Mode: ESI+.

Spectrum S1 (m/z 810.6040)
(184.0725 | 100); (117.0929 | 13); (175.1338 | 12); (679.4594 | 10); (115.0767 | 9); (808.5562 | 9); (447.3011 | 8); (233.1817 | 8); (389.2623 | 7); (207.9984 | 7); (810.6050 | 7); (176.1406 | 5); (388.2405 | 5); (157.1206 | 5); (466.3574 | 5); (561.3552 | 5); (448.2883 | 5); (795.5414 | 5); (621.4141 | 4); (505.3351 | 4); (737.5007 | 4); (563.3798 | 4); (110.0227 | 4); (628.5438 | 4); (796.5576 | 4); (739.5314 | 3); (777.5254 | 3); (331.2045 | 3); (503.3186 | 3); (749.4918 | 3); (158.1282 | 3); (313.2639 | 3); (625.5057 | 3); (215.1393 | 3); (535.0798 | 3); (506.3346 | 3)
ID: phosphatidylcholine; PC 38:4; C46H84NO8P; [M+H]+. Elutes at 590 s.
Peaks:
810.6050 = C46H85NO8P+ precursor
561.3552 = C29H54O8P+
447.3011 = C27H44O3P+
184.0725 = C9H12O4+•
175.1338 = C9H19O3+

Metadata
Sample origin: Homo sapiens
Instrument: maXis
Sample metadata: clinical group: healthy; extract: methanol-water (4:1); method: positive ESI, C18 RP-UPLC, maXis Impact, 5 uL injection; material: breast milk
Repository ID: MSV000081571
